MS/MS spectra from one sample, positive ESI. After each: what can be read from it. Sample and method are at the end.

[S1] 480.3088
339.2885 (100, C21H39O3+), 480.3086 (59, precursor), 462.2999 (21), 340.2959 (19), 216.0627 (10, C5H15NO6P+), 467.3606 (10), 308.2937 (5, C20H38NO+), 419.2568 (5, C21H40O6P+), 155.0100 (5, C3H8O5P+), 463.3034 (5), 133.0862 (4), 89.0594 (4), 327.1986 (3), 309.2964 (3), 97.1003 (3), 109.1006 (3), 419.2095 (2), 341.2966 (2)
-> LPE 18:1, C23H46NO7P, [M+H]+; lysophosphatidylethanolamine by its class-specific fragments. Retention 6.0 min.

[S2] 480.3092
339.2906 (100, C21H39O3+), 480.3072 (74, precursor), 340.2925 (35), 462.2988 (23, C23H45NO6P+), 308.2953 (11, C20H38NO+), 463.3037 (9), 419.2556 (8, C21H40O6P+), 467.3670 (6), 83.0862 (5, C6H11+), 155.0093 (4), 81.0727 (4), 216.0642 (4), 125.0613 (3), 85.1013 (3), 121.1034 (3), 95.0854 (3), 198.0513 (3), 205.1291 (3), 309.2987 (3), 165.0930 (3), 265.2500 (3), 140.0392 (2), 113.0963 (2), 247.2397 (2), 294.3301 (2), 135.0892 (2), 149.1360 (2), 229.2158 (2)
-> LPE 18:1, C23H46NO7P, [M+H]+; lysophosphatidylethanolamine by its class-specific fragments. Retention 6.0 min.

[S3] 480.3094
339.2901 (100, C21H39O3+), 480.3090 (62, precursor), 308.2955 (28, C20H38NO+), 340.2929 (22), 462.3002 (15), 463.3042 (9), 97.1016 (7, C7H13+), 216.0642 (7), 419.2516 (7), 341.2959 (6), 109.1021 (5), 265.2576 (4), 309.2944 (4), 205.1250 (4), 247.2520 (4), 89.0616 (4), 455.1902 (3), 121.1031 (3), 149.1315 (3), 221.1450 (3), 341.1856 (3), 467.3577 (3), 215.1827 (2), 436.0293 (2), 107.0870 (2), 338.1898 (2), 199.0956 (2), 175.1906 (2)
-> LPE 18:1, C23H46NO7P, [M+H]+; lysophosphatidylethanolamine by its class-specific fragments. Retention 6.0 min.

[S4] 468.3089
327.2908 (100, C20H39O3+), 468.3133 (35), 353.1598 (20), 213.1843 (11, C13H25O2+), 407.2369 (10), 328.2935 (10), 177.1132 (8), 465.2496 (8), 229.0530 (8), 155.0102 (7, C3H8O5P+), 126.0259 (7), 450.2897 (7), 405.2573 (6), 152.1159 (6), 171.1334 (6), 175.1419 (6), 182.0952 (6, C13H12N+), 409.1801 (6), 239.1443 (6), 158.0746 (5), 203.1786 (5, C15H23+), 218.0508 (5), 291.2241 (5), 293.1388 (5), 395.2404 (5), 466.3763 (5), 277.1809 (5), 465.1797 (5)
-> Fragments are those of a lysophosphatidylethanolamine. Mass fits LPE 17:0, C22H46NO7P, as [M+H]+. Retention 6.1 min.

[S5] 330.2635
76.0394 (100, C2H6NO2+), 312.2538 (88, C18H34NO3+), 330.2646 (43, precursor), 237.2208 (19, C16H29O+), 219.2127 (13), 97.1010 (12, C7H13+), 313.2520 (10), 83.0859 (10, C6H11+), 121.1020 (9), 109.1005 (9, C8H13+), 95.0869 (8), 153.1297 (5), 111.1170 (5, C8H15+), 107.0874 (5), 135.1151 (5), 137.1299 (4), 85.0449 (4), 177.1640 (4, C13H21+), 266.2423 (3), 192.1620 (3), 163.1521 (3), 294.1895 (3), 314.2742 (3), 105.0474 (3), 123.1141 (2), 328.2460 (2), 310.2397 (2), 93.0715 (2)
-> [M+H]+, C18H35NO4, CCCCCCCCCCCCCC(O)CC(=O)NCC(=O)O, 3-hydroxyhexadecanoyl glycine [level 2] Chain isomers are possible. (Organic acids and derivatives / Carboxylic acids and derivatives). Retention 6.1 min.

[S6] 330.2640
312.2523 (100, C18H34NO3+), 76.0391 (68, C2H6NO2+), 135.1174 (33, C10H15+), 237.2195 (25, C16H29O+), 97.1015 (25, C7H13+), 219.2081 (19), 313.2553 (17), 81.0706 (10, C6H9+), 83.0873 (9), 149.0673 (7), 175.0809 (7), 139.1128 (7), 167.1443 (7), 123.1161 (7, C9H15+), 86.0754 (6), 85.1016 (6, C6H13+), 237.2508 (6), 111.1134 (6), 171.1015 (6), 95.0877 (5), 110.8928 (5), 323.1715 (5), 265.1223 (5), 107.0838 (5), 79.0576 (4), 139.0065 (4), 267.2449 (4), 137.1214 (4)
-> Formula C18H35NO4, ion [M+H]+. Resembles 3-hydroxyhexadecanoyl glycine (CCCCCCCCCCCCCC(O)CC(=O)NCC(=O)O) but not peak for peak; possibly an isomer. Branching and double-bond position are not determined by this spectrum. Class: Organic acids and derivatives / Carboxylic acids and derivatives. Retention 6.1 min.

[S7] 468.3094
327.2898 (100, C20H39O3+), 468.3134 (53), 328.2945 (32), 450.2933 (17), 296.2925 (17, C19H38NO+), 385.1769 (11), 407.2715 (9), 347.2231 (8), 287.2023 (8), 191.1497 (8), 297.2945 (7), 451.1837 (7), 457.3106 (7), 346.2021 (7), 155.0969 (7), 342.2936 (7), 135.1172 (6, C10H15+), 213.1922 (6), 433.2009 (6), 465.3788 (6), 449.3435 (6), 408.2502 (6, C19H39NO6P+), 451.3058 (6), 466.1909 (6), 95.0830 (6), 203.1783 (6, C15H23+), 281.2563 (6), 353.1500 (6)
-> Fragments are those of a lysophosphatidylethanolamine. Mass fits LPE 17:0, C22H46NO7P, as [M+H]+. Retention 6.2 min.

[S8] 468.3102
468.3146 (100), 327.2898 (92, C20H39O3+), 328.2990 (42), 216.0592 (30), 161.0672 (20), 407.2563 (19, C20H40O6P+), 450.3034 (19), 347.2315 (19), 465.2834 (14), 171.1195 (13), 405.2611 (13), 234.0296 (13), 466.2848 (13), 296.2884 (12), 121.1028 (12), 353.1607 (12), 217.0742 (10), 447.7747 (10), 450.2533 (10), 203.1776 (10), 466.1328 (10), 329.1546 (9), 450.3591 (9), 131.0484 (9, C9H7O+), 146.9562 (9), 155.0048 (9), 85.1011 (8, C6H13+), 451.2998 (8)
-> Lipid: LPE 17:0 (C22H46NO7P, [M+H]+). Retention 6.2 min.

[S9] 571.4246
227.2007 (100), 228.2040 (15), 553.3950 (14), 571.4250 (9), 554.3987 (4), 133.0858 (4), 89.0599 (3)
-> No confident match or formula. Retention 6.4 min.

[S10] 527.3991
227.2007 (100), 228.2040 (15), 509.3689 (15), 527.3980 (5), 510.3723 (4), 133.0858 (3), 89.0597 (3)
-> No confident match or formula. Retention 6.4 min.

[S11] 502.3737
485.3471 (100, C27H49O7+), 502.3758 (43, precursor), 359.2052 (42, C18H31O7+), 89.0600 (33), 486.3524 (28), 291.2296 (27), 133.0853 (24), 247.2046 (23, C17H27O+), 165.0906 (19, C10H13O2+), 121.0638 (16, C8H9O+), 177.1115 (14), 147.0804 (8, C10H11O+), 85.1003 (8, C6H13+), 499.3531 (6), 487.3604 (6), 209.1178 (6, C12H17O3+), 360.2058 (6), 135.1154 (5), 118.0757 (5), 317.2421 (4), 91.0528 (4), 227.1269 (4), 305.2528 (4), 500.3168 (4), 372.2296 (4), 377.2296 (4), 486.2745 (4), 98.9850 (3)
-> Ion C27H52NO7+, likely [M+NH4]+ of C27H48O7; structure open. Class: Benzene and substituted derivatives. Retention 6.5 min.
Ranked candidates for C27H48O7 [M+NH4]+: CCCCCCC(C)(C)c1ccc(OCCOCCOCCOCCOCCOCCO)cc1 (13%) | CCCCCCCCCc1ccc(OCCOCCOCCOCCOCCOCCO)cc1 (12%) | something else (75%)

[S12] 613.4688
541.4256 (100, C35H57O4+), 559.4373 (71, C35H59O5+), 577.4459 (51, C35H61O6+), 613.4668 (43, precursor), 523.4142 (41, C35H55O3+), 611.3459 (31), 542.4280 (30), 578.4477 (30), 560.4440 (27, C35H60O5+•), 595.4568 (23, C35H63O7+), 227.2015 (22, C14H27O2+), 239.2364 (20, C16H31O+), 133.1013 (15), 524.4258 (14), 221.1164 (14, C13H17O3+), 193.1224 (13, C12H17O2+), 596.4589 (12), 175.1133 (11), 610.3580 (10), 159.1168 (10, C12H15+), 119.0868 (10), 505.4044 (10), 145.1021 (9), 121.1030 (9), 273.1852 (9, C18H25O2+), 195.0981 (9), 267.2359 (9), 253.2575 (9)
-> Ion C35H65O8+, likely [M+H]+ of C35H64O8; structure open. Class: Fatty Acyls. Retention 6.5 min.

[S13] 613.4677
541.4255 (100, C35H57O4+), 559.4355 (78, C35H59O5+), 613.4688 (47, precursor), 577.4473 (47, C35H61O6+), 523.4164 (43), 595.4579 (36, C35H63O7+), 542.4251 (36), 560.4359 (33), 611.3471 (22), 596.4588 (19), 195.1036 (18), 239.2394 (17), 227.1988 (15, C14H27O2+), 221.1162 (15, C13H17O3+), 267.2317 (14, C17H31O2+), 95.0849 (12, C7H11+), 505.4058 (12, C28H57O7+), 524.4197 (10), 578.4462 (9), 157.1000 (9, C12H13+), 273.1841 (9, C18H25O2+), 205.1252 (9), 259.1700 (9, C17H23O2+), 543.4332 (9), 133.1002 (9), 123.1184 (9), 107.0858 (8, C8H11+), 171.1163 (8, C13H15+)
-> Ion C35H65O8+, likely [M+H]+ of C35H64O8; structure open. Class: Fatty Acyls. Retention 6.6 min.

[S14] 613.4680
541.4243 (100, C35H57O4+), 559.4368 (95, C35H59O5+), 613.4651 (59, precursor), 577.4495 (43), 523.4142 (42, C35H55O3+), 542.4283 (37), 595.4582 (31, C35H63O7+), 195.1034 (26), 560.4421 (26), 524.4168 (20), 239.2370 (20, C16H31O+), 505.4042 (17), 611.3421 (17), 131.0850 (17, C10H11+), 145.1015 (14, C11H13+), 578.4446 (13), 267.2329 (13, C17H31O2+), 227.2008 (12, C14H27O2+), 221.1208 (12), 596.4605 (12), 259.1681 (11, C17H23O2+), 235.1363 (11), 171.1185 (10), 275.1972 (9), 121.1011 (9, C9H13+), 207.1048 (8), 169.1011 (8, C13H13+), 133.0961 (8)
-> Ion C35H65O8+, likely [M+H]+ of C35H64O8; structure open. Class: Fatty Acyls. Retention 6.6 min.

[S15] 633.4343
633.4334 (100, precursor), 421.3296 (9), 235.0946 (4), 422.3316 (3), 631.4130 (2), 630.4241 (2), 557.3340 (1), 521.3795 (1), 257.2241 (1), 577.4427 (1), 315.2673 (1, C22H35O+), 559.4398 (1), 523.4125 (1, C33H56NaO3+), 81.0701 (1, C6H9+), 630.3813 (1), 317.2480 (1, C21H33O2+), 195.0978 (1, C9H16NaO3+), 325.2049 (1), 89.0609 (1), 497.3165 (1), 437.2854 (1, C23H42NaO6+), 87.0430 (1, C4H7O2+), 133.0850 (1), 577.3428 (1), 236.0957 (1), 383.3414 (1), 595.4679 (1)
-> Ion C35H62NaO8+, likely [M+Na]+ of C35H62O8; structure open. Class: Fatty Acyls. Retention 6.7 min.
Ranked candidates for C35H62O8 [M+Na]+: montacin, CCCCCCCC(O)C1CCC(C(O)CCCCCCCCCCC(O)CC(=O)CCC(O)CC2=CC(C)OC2=O)O1 (8%) | CCCCCCCCCCCCC(O)C1CCC(C(O)CCCCC(=O)CC(O)CCCC(O)CC2=CC(C)OC2=O)O1 (5%) | CCCCCCCCCCCCC(O)C1CCC(C(O)CCCCC(=O)CC(O)CCCC2CC(CC(C)=O)C(=O)O2)O1 (4%) | something else (83%)

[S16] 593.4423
195.1015 (100, C11H15O3+), 591.4219 (36), 557.4215 (34, C35H57O5+), 381.3340 (26, C24H45O3+), 239.2353 (22, C16H31O+), 237.1120 (22, C13H17O4+), 267.2314 (21, C17H31O2+), 363.3234 (19, C24H43O2+), 177.0893 (18), 575.4357 (16), 541.4238 (14), 558.4224 (13), 196.1051 (13), 133.1007 (12), 539.4119 (12), 590.3959 (12), 121.0979 (9), 219.0970 (9), 173.0957 (9, C12H13O+), 576.4305 (9), 131.0841 (8), 107.0846 (8, C8H11+), 173.1305 (8), 225.2260 (8), 163.1122 (8, C11H15O+), 291.1991 (7), 540.4078 (7), 201.0879 (7)
-> Ion C35H61O7+, likely [M+H]+ of C35H60O7; structure open. Class: Fatty Acyls. Retention 6.7 min.
Ranked candidates for C35H60O7 [M+H]+: CCCCCCCCCCCCC(O)C1CCC(C(O)CCCCC(=O)CC2CCCC(CC3=CC(C)OC3=O)O2)O1 (29%) | something else (71%)

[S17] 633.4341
633.4340 (100, precursor), 421.3295 (9), 422.3357 (3), 631.4174 (3), 235.0937 (3, C11H16NaO4+), 559.4401 (1), 557.3370 (1), 630.4337 (1), 315.2675 (1, C22H35O+), 89.0597 (1), 560.4365 (1), 615.4201 (1, C35H60NaO7+), 521.3759 (1), 577.4418 (1), 133.0862 (1), 195.1008 (1, C11H15O3+), 423.3311 (1), 317.2504 (1), 522.3824 (1), 541.4196 (1, C33H58NaO4+), 578.4427 (1)
-> Ion C35H62NaO8+, likely [M+Na]+ of C35H62O8; structure open. Class: Fatty Acyls. Retention 6.7 min.
Ranked candidates for C35H62O8 [M+Na]+: montacin, CCCCCCCC(O)C1CCC(C(O)CCCCCCCCCCC(O)CC(=O)CCC(O)CC2=CC(C)OC2=O)O1 (8%) | CCCCCCCCCCCCC(O)C1CCC(C(O)CCCCC(=O)CC(O)CCCC(O)CC2=CC(C)OC2=O)O1 (5%) | CCCCCCCCCCCCC(O)C1CCC(C(O)CCCCC(=O)CC(O)CCCC2CC(CC(C)=O)C(=O)O2)O1 (4%) | something else (83%)

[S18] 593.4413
195.1004 (100, C11H15O3+), 591.4216 (58), 557.4207 (40, C35H57O5+), 131.0856 (25, C10H11+), 239.2365 (24, C16H31O+), 381.3384 (23), 539.4037 (22), 363.3221 (18), 267.2332 (16), 382.3401 (15), 95.0858 (15, C7H11+), 541.4282 (14), 121.1002 (14, C9H13+), 191.1057 (14, C12H15O2+), 133.1004 (13), 237.1115 (13, C13H17O4+), 559.4387 (12), 147.1188 (12), 196.1018 (12), 303.3035 (11, C22H39+), 575.4302 (11, C35H59O6+), 558.4266 (10), 577.4543 (10), 145.1033 (9), 364.3355 (9), 540.4142 (9), 590.4079 (9), 273.1836 (9, C18H25O2+)
-> Ion C35H61O7+, likely [M+H]+ of C35H60O7; structure open. Class: Fatty Acyls. Retention 6.7 min.
Ranked candidates for C35H60O7 [M+H]+: CCCCCCCCCCCCC(O)C1CCC(C(O)CCCCC(=O)CC2CCCC(CC3=CC(C)OC3=O)O2)O1 (29%) | something else (71%)

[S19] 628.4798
195.1020 (100, C11H15O3+), 381.3366 (55, C24H45O3+), 575.4316 (28, C35H59O6+), 421.3299 (27, C26H45O4+), 363.3260 (26, C24H43O2+), 557.4233 (23), 239.2374 (19, C16H31O+), 559.4356 (16), 576.4299 (14), 539.4116 (14, C35H55O4+), 196.1047 (13), 131.0866 (12), 382.3444 (12), 89.0602 (12), 241.2146 (12, C15H29O2+), 558.4293 (11), 235.0945 (11), 303.3008 (10), 149.0963 (9, C10H13O+), 301.2873 (9, C22H37+), 577.4495 (8), 191.1077 (8), 523.4249 (8), 95.0848 (7, C7H11+), 219.1061 (7), 521.3914 (7), 132.0872 (6), 273.1861 (6, C18H25O2+)
-> Ion C35H66NO8+, likely [M+NH4]+ of C35H62O8; structure open. Class: Fatty Acyls. Retention 6.7 min.

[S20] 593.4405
195.1009 (100, C11H15O3+), 591.4249 (87), 557.4217 (36, C35H57O5+), 381.3354 (29, C24H45O3+), 237.1139 (23), 363.3260 (23, C24H43O2+), 196.1035 (21), 239.2388 (18), 107.0846 (17, C8H11+), 131.0862 (17, C10H11+), 559.4339 (16), 575.4284 (15, C35H59O6+), 191.1054 (15, C12H15O2+), 267.2345 (15), 541.4287 (15), 523.4075 (13), 219.1041 (13), 539.4102 (12, C35H55O4+), 303.3086 (12), 240.2415 (11), 145.1013 (11, C11H13+), 177.0924 (9), 171.1356 (9), 558.4236 (9), 364.3304 (9), 301.2867 (8, C22H37+), 149.1322 (8, C11H17+), 121.1012 (8, C9H13+)
-> Ion C35H61O7+, likely [M+H]+ of C35H60O7; structure open. Class: Fatty Acyls. Retention 6.7 min.
Ranked candidates for C35H60O7 [M+H]+: CCCCCCCCCCCCC(O)C1CCC(C(O)CCCCC(=O)CC2CCCC(CC3=CC(C)OC3=O)O2)O1 (29%) | something else (71%)

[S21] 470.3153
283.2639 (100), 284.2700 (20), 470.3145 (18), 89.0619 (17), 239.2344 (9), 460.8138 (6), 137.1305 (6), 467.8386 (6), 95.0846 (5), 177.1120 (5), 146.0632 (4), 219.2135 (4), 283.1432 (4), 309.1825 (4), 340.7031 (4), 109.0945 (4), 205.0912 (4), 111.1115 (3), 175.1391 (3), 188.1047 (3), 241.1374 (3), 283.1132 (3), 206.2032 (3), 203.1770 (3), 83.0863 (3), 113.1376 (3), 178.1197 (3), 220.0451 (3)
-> No annotation. Retention 7.4 min.

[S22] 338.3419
338.3420 (100, precursor), 321.3152 (13, C22H41O+), 97.1017 (5, C7H13+), 95.0859 (5, C7H11+), 149.1349 (5), 303.3066 (4), 135.1160 (4, C10H15+), 83.0854 (3, C6H11+), 100.0773 (3), 111.1175 (3, C8H15+), 153.1283 (3), 212.2019 (3), 322.3181 (3), 125.0950 (2, C8H13O+), 156.1367 (2), 109.1003 (2, C8H13+), 170.1544 (2, C10H20NO+), 142.1218 (2, C8H16NO+), 198.1906 (2), 128.1043 (2), 163.1480 (2, C12H19+), 111.0787 (2), 121.1020 (2), 114.0903 (2, C6H12NO+), 177.1662 (2), 86.0620 (2), 254.2464 (2, C16H32NO+), 296.2932 (2, C19H38NO+)
-> Ion C22H44NO+, likely [M+H]+ of C22H43NO; structure open. Class: Fatty Acyls. Retention 8.4 min.

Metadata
Sample origin: Homo sapiens
Acquired on: maXis impact HD
Sample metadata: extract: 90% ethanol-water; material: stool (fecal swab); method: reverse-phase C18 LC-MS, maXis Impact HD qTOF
Project: American Gut Phase 1 - Metabolomics
Accession: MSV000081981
